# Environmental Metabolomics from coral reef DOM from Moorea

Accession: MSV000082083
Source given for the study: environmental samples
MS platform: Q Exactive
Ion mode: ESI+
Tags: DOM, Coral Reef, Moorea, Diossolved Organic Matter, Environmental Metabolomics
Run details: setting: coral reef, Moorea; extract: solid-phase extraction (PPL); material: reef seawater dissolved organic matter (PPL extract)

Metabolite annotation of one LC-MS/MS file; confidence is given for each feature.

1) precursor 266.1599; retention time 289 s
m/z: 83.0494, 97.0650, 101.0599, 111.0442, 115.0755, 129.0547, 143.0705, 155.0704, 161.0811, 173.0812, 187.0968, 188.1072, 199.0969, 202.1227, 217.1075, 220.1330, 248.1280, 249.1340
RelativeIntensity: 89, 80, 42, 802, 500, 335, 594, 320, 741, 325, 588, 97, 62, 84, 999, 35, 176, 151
label: C5H7O+, C6H9O+, C5H9O2+, C6H7O2+, C6H11O2+, C6H9O3+, C7H11O3+, C8H11O3+, C7H13O4+, C8H13O4+ (loss of C3H11NO2), C9H15O4+ (loss of C2H9NO2), -, C10H15O4+ (loss of CH9NO2), -, C10H17O5+ (loss of CH7NO), -, -, C11H21O6+ (loss of NH3)
Call: Ion C11H24NO6+, likely [M+NH4]+ of C11H20O6; structure open. (p = 0.99).
Structure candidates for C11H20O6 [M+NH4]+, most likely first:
6-O-[2-(2-hydroxyethoxy)ethyl] 1-O-methyl hexanedioate, COC(=O)CCCCC(=O)OCCOCCO (in silico) 15%
O=C(O)CCCCCC(=O)OCCOCCO (in silico) 3%
not listed 82%

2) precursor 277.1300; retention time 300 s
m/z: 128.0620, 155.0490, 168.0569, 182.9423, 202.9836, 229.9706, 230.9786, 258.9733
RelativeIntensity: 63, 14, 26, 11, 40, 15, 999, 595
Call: No annotation.

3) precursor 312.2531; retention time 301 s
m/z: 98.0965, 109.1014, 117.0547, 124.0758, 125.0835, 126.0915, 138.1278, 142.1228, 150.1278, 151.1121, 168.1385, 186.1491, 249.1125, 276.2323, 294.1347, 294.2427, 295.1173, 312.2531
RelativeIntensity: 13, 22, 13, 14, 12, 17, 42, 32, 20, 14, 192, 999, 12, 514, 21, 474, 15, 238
label: -, -, -, -, -, -, C9H16N+, -, -, -, C10H18NO+, C10H20NO2+, -, C18H30NO+ (loss of 2 H2O), -, C18H32NO2+ (loss of H2O), -, C18H34NO3+ (precursor)
Call: Ion C18H34NO3+, likely [M+H]+ of C18H33NO3; structure open. (p = 0.87)

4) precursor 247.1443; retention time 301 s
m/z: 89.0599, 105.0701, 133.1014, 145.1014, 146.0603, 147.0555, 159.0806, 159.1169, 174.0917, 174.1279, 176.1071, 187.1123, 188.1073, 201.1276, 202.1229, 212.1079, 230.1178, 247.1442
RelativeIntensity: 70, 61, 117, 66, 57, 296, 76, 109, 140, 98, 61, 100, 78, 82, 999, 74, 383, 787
label: -, C8H9+, C10H13+, C11H13+, C9H8NO+, C8H7N2O+, C11H11O+ (loss of C3H8N2O), C12H15+ (loss of C2H4N2O2), C11H12NO+ (loss of C3H7NO), C12H16N+ (loss of C2H3NO2), C11H14NO+ (loss of C3H5NO), C13H15O+ (loss of CH4N2O), C12H14NO+ (loss of C2H5NO), -, C13H16NO+ (loss of CH3NO), C14H14NO+ (loss of H2O + NH3), C14H16NO2+ (loss of NH3), C14H19N2O2+ (precursor)
Call: The ion is C14H19N2O2+. (p = 1.00)

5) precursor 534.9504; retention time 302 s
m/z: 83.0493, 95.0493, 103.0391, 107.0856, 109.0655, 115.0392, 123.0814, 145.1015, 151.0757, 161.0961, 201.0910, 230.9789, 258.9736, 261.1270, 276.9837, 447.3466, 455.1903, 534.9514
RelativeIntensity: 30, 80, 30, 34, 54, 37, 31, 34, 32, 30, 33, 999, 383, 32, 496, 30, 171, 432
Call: No confident match or formula.

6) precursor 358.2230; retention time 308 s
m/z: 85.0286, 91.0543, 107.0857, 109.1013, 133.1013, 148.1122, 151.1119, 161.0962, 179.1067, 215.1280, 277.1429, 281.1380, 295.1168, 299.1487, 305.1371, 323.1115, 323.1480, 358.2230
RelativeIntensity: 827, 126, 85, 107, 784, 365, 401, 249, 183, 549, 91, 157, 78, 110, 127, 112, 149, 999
label: C4H5O2+, C7H7+, C8H11+, C8H13+, C10H13+, C10H14N+, C10H15O+, C11H13O+, C11H15O2+, C11H19O4+, C16H21O4+ (loss of C2H11NO2), C15H21O5+ (loss of C3H11NO), -, C15H23O6+ (loss of C3H9N), -, -, -, C18H32NO6+ (precursor)
Call: Level 3: CAR 11:2;O2 | C18H31NO6 | [M+H]+.

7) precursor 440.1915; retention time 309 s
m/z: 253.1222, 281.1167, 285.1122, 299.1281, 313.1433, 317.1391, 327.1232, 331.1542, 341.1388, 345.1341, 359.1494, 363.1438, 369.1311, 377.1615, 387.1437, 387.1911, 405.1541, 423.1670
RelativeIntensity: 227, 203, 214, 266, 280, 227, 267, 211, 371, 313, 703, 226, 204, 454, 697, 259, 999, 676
label: -, C18H17O3+, -, C18H19O4+, C19H21O4+, C18H21O5+, C19H19O5+, C19H23O5+, C20H21O5+ (loss of CH9NO4), C19H21O6+ (loss of C2H9NO3), C20H23O6+ (loss of CH7NO3), C19H23O7+ (loss of C2H7NO2), -, -, C21H23O7+ (loss of 2 H2O + NH3), -, C21H25O8+ (loss of H2O + NH3), -
Call: Ion C21H30NO9+, likely [M+NH4]+ of C21H26O9; structure open. (p = 0.96)

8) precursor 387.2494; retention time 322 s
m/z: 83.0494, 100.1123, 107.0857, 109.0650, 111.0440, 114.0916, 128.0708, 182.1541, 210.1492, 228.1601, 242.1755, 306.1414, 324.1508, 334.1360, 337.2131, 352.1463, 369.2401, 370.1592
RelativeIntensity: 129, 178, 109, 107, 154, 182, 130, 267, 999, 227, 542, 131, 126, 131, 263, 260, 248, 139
label: C5H7O+, C6H14N+, C8H11+, C7H9O+, C6H7O2+, C6H12NO+, C6H10NO2+, C11H20NO+, C12H20NO2+, C12H22NO3+, C13H24NO3+, -, -, -, C18H29N2O4+ (loss of CH6O2), -, -, -
Call: Ion C19H35N2O6+, likely [M+H]+ of C19H34N2O6; structure open. (p = 0.97)

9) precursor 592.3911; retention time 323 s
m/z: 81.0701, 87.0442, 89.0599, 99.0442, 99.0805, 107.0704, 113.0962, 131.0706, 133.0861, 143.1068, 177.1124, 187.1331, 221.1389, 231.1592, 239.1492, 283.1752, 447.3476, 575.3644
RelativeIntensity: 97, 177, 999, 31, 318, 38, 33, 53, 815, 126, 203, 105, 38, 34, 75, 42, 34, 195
label: C6H9+, C4H7O2+, C4H9O2+, -, C6H11O+, -, -, C6H11O3+, C6H13O3+, C8H15O2+, C8H17O4+, C10H19O3+, -, -, C10H23O6+, C12H27O7+, -, C26H55O13+ (loss of NH3)
Call: Ion C26H58NO13+, likely [M+NH4]+ of C26H54O13; structure open. Class: Organooxygen compounds. (p = 0.99)

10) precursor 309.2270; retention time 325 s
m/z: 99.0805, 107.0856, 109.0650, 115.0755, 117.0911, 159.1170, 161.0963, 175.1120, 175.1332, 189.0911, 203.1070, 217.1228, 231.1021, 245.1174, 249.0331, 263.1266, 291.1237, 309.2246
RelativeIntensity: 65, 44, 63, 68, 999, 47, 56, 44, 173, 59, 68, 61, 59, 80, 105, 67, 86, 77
label: C6H11O+, C8H11+, C7H9O+, C6H11O2+, C6H13O2+, C12H15+, C11H13O+, -, C9H19O3+, -, -, -, -, -, -, -, -, C15H33O6+ (precursor)
Call: Ion C15H33O6+, likely [M+H]+ of C15H32O6; structure open. (p = 0.99)

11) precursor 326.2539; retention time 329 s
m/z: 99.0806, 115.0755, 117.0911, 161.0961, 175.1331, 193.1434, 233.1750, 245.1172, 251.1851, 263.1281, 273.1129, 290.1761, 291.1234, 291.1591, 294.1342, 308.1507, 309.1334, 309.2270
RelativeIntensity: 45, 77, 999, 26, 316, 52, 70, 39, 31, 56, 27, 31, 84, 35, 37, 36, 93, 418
label: C6H11O+, C6H11O2+, C6H13O2+, -, C9H19O3+, C9H21O4+, C12H25O4+ (loss of C3H11NO2), -, -, -, -, -, -, -, -, -, -, C15H33O6+ (loss of NH3)
Call: Ion C15H36NO6+, likely [M+NH4]+ of C15H32O6; structure open. Class: Organooxygen compounds. (p = 0.99)

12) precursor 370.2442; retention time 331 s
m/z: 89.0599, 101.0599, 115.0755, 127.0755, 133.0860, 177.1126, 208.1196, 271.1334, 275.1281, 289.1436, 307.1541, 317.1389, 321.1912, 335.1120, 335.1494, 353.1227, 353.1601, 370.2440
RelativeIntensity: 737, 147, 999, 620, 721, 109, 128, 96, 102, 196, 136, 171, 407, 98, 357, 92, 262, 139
label: C4H9O2+, C5H9O2+, C6H11O2+, C7H11O2+, C6H13O3+, C8H17O4+, -, -, -, -, -, -, C15H29O7+ (loss of CH7NO), -, -, -, -, C16H36NO8+ (precursor)
Call: Ion C16H36NO8+, likely [M+NH4]+ of C16H32O8; structure open. (p = 0.96)

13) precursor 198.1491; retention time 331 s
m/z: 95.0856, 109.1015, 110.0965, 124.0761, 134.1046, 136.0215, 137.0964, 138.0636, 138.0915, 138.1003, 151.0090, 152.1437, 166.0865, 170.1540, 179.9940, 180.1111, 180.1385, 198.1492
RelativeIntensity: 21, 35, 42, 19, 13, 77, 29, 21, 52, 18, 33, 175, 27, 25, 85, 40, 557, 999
label: -, C8H13+ (loss of C3H7NO2), C7H12N+ (loss of C4H8O2), -, -, -, C9H13O+ (loss of C2H7NO), -, C8H12NO+ (loss of C3H8O), -, -, C10H18N+ (loss of CH2O2), -, C10H20NO+ (loss of CO), -, -, C11H18NO+ (loss of H2O), C11H20NO2+ (precursor)
Call: The ion is C11H20NO2+. (p = 1.00)

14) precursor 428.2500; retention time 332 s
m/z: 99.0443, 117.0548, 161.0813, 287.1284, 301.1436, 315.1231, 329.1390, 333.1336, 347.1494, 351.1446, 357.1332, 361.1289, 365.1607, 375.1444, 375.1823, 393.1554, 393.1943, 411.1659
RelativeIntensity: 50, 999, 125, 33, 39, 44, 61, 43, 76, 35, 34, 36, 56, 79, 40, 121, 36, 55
label: C5H7O2+, C5H9O3+, C7H13O4+, -, -, -, -, -, -, -, -, -, -, -, -, -, -, -
Call: Ion C18H38NO10+, likely [M+NH4]+ of C18H34O10; structure open. (p = 0.96)

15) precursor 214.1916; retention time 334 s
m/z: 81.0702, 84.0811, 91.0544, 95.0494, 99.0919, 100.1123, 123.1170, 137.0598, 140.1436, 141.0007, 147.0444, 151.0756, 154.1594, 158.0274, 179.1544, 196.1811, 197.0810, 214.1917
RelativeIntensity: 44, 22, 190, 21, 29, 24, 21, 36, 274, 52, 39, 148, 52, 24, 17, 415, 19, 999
label: C6H9+, C5H10N+, C7H7+, C6H7O+, C5H11N2+, C6H14N+, C9H15+ (loss of C2H9N3O), -, C9H18N+ (loss of C2H6N2O), -, -, -, C10H20N+ (loss of CH4N2O), -, C11H19N2+ (loss of H2O + NH3), C11H22N3+ (loss of H2O), -, C11H24N3O+ (precursor)
Call: Ion C11H24N3O+, likely [M+H]+ of C11H23N3O; structure open. (p = 0.74)

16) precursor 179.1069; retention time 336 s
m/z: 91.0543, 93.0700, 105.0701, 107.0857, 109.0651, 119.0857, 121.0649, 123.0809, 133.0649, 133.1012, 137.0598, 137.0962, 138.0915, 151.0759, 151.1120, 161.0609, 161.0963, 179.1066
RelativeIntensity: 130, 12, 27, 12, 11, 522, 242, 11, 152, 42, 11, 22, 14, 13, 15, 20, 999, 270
label: C7H7+ (loss of C4H8O2), -, -, -, -, C9H11+ (loss of C2H4O2), C8H9O+ (loss of C3H6O), -, C9H9O+ (loss of C2H6O), C10H13+ (loss of CH2O2), -, -, -, -, -, -, C11H13O+ (loss of H2O), C11H15O2+ (precursor)
Call: The ion is C11H15O2+. (p = 1.00)

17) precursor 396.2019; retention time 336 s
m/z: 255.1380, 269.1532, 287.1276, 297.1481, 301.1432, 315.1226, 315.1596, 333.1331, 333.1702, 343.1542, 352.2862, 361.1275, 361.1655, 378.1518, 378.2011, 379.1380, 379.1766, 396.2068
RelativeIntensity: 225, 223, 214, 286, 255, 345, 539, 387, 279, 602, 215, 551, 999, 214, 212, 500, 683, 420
label: C17H19O2+, C18H21O2+, C17H19O4+, C19H21O3+ (loss of CH9NO4), C18H21O4+ (loss of C2H9NO3), C18H19O5+ (loss of C2H11NO2), C19H23O4+ (loss of CH7NO3), C18H21O6+ (loss of C2H9NO), C19H25O5+ (loss of CH5NO2), C20H23O5+ (loss of 2 H2O + NH3), -, -, C20H25O6+ (loss of H2O + NH3), -, -, -, C20H27O7+ (loss of NH3), C20H30NO7+ (precursor)
Call: Ion C20H30NO7+, likely [M+NH4]+ of C20H26O7; structure open. (p = 0.96)

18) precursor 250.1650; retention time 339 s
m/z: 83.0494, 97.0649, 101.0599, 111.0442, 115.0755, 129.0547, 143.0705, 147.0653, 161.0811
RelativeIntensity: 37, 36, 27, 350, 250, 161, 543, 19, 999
label: -, -, -, C6H7O2+, C6H11O2+, C6H9O3+, -, -, C7H13O4+ (loss of C4H11NO)
Call: Ion C11H24NO5+, likely [M+NH4]+ of C11H20O5; structure open. (p = 0.99).
Structure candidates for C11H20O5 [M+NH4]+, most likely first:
7-(4-hydroxybutoxy)-7-oxoheptanoic acid, O=C(O)CCCCCC(=O)OCCCCO 11%
6-O-(4-hydroxybutyl) 1-O-methyl hexanedioate, COC(=O)CCCCC(=O)OCCCCO 8%
not listed 81%

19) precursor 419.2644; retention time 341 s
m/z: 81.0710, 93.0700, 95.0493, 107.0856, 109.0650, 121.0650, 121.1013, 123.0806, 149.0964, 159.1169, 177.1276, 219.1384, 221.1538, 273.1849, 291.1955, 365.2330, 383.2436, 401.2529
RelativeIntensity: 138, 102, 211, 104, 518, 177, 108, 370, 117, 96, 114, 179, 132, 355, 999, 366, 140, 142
label: -, C7H9+, C6H7O+, C8H11+, C7H9O+, C8H9O+, C9H13+, C8H11O+, C10H13O+, C12H15+, C12H17O+, C14H19O2+, C14H21O2+, C18H25O2+, C18H27O3+, C21H33O5+ (loss of 3 H2O), C21H35O6+ (loss of 2 H2O), C21H37O7+ (loss of H2O)
Call: Ion C21H39O8+, likely [M+H]+ of C21H38O8; structure open. (p = 0.96)

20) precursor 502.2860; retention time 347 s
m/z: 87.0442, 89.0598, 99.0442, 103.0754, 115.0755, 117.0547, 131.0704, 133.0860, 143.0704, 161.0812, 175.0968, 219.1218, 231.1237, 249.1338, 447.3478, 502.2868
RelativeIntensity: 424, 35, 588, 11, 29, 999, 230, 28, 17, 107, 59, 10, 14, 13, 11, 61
label: C4H7O2+, -, C5H7O2+, -, -, C5H9O3+, C6H11O3+, -, -, C7H13O4+, C8H15O4+, -, -, -, -, C21H44NO12+ (precursor)
Call: Ion C21H44NO12+, likely [M+NH4]+ of C21H40O12; structure open. (p = 0.99).
Structure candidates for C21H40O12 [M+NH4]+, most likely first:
COC(=O)CCOCCOCCOCCOCCOCCOCCOCCOCCC(=O)O 28%
COC(=O)CCOCCOCCOCCOCCOCCOCCOCCOCC(=O)OC 14%
CC(=O)OCCOCCOCCOCCOCCOCCOCCOCCOCCC(=O)O 6%
not listed 52%

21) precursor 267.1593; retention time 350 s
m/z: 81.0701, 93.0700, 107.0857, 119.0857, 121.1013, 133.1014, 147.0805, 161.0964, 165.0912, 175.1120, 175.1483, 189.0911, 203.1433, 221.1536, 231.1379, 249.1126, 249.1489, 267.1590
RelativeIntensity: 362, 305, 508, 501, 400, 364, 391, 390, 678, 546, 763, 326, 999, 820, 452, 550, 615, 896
label: C6H9+, C7H9+, C8H11+, C9H11+, C9H13+, C10H13+, C10H11O+, C11H13O+, C10H13O2+, C12H15O+ (loss of C3H8O3), C13H19+ (loss of C2H4O4), C12H13O2+ (loss of C3H10O2), C14H19O+ (loss of CH2O2 + H2O), C14H21O2+ (loss of CH2O2), C15H19O2+ (loss of 2 H2O), -, C15H21O3+ (loss of H2O), C15H23O4+ (precursor)
Call: Level 3: related to the [M+H]+ ion of Damsin, C=C1C(=O)OC2C1CCC(C)C1CCC(=O)C12C, with +H2O (+18.0106 Da). That gives C15H23O4+. The link is tentative.

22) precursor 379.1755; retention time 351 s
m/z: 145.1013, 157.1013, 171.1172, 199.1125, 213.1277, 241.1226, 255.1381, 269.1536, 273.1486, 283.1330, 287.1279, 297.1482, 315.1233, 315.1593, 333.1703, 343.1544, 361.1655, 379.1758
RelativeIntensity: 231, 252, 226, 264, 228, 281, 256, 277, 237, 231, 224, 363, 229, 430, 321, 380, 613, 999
label: C11H13+, C12H13+, C13H15+, C14H15O+, C15H17O+, C16H17O2+, C17H19O2+, C18H21O2+, C17H21O3+, C18H19O3+ (loss of C2H8O4), C17H19O4+ (loss of C3H8O3), C19H21O3+ (loss of CH6O4), C18H19O5+ (loss of C2H8O2), C19H23O4+ (loss of CH2O2 + H2O), C19H25O5+ (loss of CH2O2), C20H23O5+ (loss of 2 H2O), C20H25O6+ (loss of H2O), C20H27O7+ (precursor)
Call: The ion is C20H27O7+. (p = 1.00)

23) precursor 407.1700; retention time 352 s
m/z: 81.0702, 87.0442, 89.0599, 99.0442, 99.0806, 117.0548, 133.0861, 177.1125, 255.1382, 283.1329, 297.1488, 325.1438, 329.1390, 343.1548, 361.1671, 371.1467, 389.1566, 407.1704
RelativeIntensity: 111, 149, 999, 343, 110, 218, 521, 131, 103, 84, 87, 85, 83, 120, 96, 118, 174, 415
label: C6H9+, C4H7O2+, C4H9O2+, C5H7O2+, C6H11O+, C5H9O3+, C6H13O3+, C8H17O4+, C17H19O2+, C18H19O3+, C19H21O3+, C20H21O4+ (loss of CH6O4), C19H21O5+ (loss of C2H6O3), C20H23O5+ (loss of CH2O2 + H2O), -, -, -, C21H27O8+ (precursor)
Call: The ion is C21H27O8+. (p = 1.00)

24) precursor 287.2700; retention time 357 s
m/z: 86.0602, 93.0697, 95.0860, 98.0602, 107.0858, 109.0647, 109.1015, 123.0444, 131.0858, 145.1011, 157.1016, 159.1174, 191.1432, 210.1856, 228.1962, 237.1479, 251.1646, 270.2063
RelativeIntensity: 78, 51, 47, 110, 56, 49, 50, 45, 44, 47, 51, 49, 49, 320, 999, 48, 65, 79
label: C4H8NO+, C7H9+, C7H11+, C5H8NO+, C8H11+, C7H9O+, C8H13+, -, C10H11+, C11H13+, -, -, -, C13H24NO+ (loss of C3H11NO), C13H26NO2+ (loss of C3H9N), -, -, -
Call: The ion is C16H35N2O2+. (p = 0.99)

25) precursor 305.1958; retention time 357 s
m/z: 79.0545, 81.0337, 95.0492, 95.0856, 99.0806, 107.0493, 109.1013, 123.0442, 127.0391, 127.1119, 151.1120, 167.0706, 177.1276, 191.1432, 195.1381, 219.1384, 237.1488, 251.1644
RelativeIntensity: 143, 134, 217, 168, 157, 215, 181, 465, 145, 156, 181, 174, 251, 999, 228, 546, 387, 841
label: C6H7+, C5H5O+, C6H7O+, C7H11+, C6H11O+, C7H7O+, C8H13+, C7H7O2+, C6H7O3+, C8H15O+, C10H15O+, C9H11O3+, C12H17O+, C13H19O+, C12H19O2+, C14H19O2+ (loss of CH10O4), C14H21O3+ (loss of CH8O3), C15H23O3+ (loss of 3 H2O)
Call: Ion C15H29O6+, likely [M+H]+ of C15H28O6; structure open. (p = 0.96)

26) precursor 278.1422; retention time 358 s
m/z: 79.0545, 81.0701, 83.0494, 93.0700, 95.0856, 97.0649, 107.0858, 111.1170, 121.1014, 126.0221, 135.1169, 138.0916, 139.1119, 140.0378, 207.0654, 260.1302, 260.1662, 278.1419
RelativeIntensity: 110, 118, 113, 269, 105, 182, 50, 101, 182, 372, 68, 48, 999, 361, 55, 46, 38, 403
label: C6H7+, C6H9+, C5H7O+, C7H9+, C7H11+, C6H9O+, C8H11+, C8H15+, C9H13+, C2H8NO3S+, C10H15+, C8H12NO+, C9H15O+, C3H10NO3S+, -, -, -, C12H24NO4S+ (precursor)
Call: Ion C12H24NO4S+, likely [M+H]+ of C12H23NO4S; structure open. (p = 0.72)

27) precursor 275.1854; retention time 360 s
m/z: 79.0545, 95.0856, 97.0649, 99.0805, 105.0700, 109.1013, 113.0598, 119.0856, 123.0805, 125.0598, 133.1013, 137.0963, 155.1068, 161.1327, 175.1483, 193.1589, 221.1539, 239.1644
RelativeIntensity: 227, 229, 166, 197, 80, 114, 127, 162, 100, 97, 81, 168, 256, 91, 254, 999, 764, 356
label: C6H7+, C7H11+, C6H9O+, C6H11O+, C8H9+, C8H13+, C6H9O2+, C9H11+, C8H11O+, C7H9O2+, C10H13+, C9H13O+, C9H15O2+, C12H17+, C13H19+, C13H21O+ (loss of CH6O4), C14H21O2+ (loss of 3 H2O), C14H23O3+ (loss of 2 H2O)
Call: Ion C14H27O5+, likely [M+H]+ of C14H26O5; structure open. (p = 0.99)

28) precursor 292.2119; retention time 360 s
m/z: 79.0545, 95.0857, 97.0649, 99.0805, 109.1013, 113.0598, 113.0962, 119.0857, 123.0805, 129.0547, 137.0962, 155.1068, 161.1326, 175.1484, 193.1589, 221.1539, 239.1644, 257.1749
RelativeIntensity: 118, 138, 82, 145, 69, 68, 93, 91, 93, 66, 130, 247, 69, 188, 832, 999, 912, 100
label: C6H7+, C7H11+, C6H9O+, C6H11O+, C8H13+, C6H9O2+, C7H13O+, C9H11+, C8H11O+, C6H9O3+, C9H13O+, C9H15O2+, C12H17+, C13H19+, C13H21O+ (loss of CH9NO4), C14H21O2+ (loss of H9NO3), C14H23O3+ (loss of 2 H2O + NH3), C14H25O4+ (loss of H2O + NH3)
Call: Ion C14H30NO5+, likely [M+NH4]+ of C14H26O5; structure open. (p = 0.99)

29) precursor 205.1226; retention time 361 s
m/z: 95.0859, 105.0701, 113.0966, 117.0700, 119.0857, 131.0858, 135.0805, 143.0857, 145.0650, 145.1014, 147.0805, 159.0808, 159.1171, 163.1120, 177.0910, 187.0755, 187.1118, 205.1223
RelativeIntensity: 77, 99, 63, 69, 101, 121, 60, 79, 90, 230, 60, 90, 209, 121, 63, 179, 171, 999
label: C7H11+, C8H9+, C7H13O+ (loss of C6H4O), C9H9+ (loss of C4H8O2), C9H11+ (loss of C4H6O2), C10H11+ (loss of C3H6O2), C9H11O+ (loss of C4H6O), C11H11+ (loss of C2H6O2), C10H9O+ (loss of C3H8O), C11H13+ (loss of C2H4O2), C10H11O+ (loss of C3H6O), C11H11O+ (loss of C2H6O), C12H15+ (loss of CH2O2), C11H15O+ (loss of C2H2O), C11H13O2+ (loss of C2H4), -, C13H15O+ (loss of H2O), C13H17O2+ (precursor)
Call: The ion is C13H17O2+. (p = 1.00)
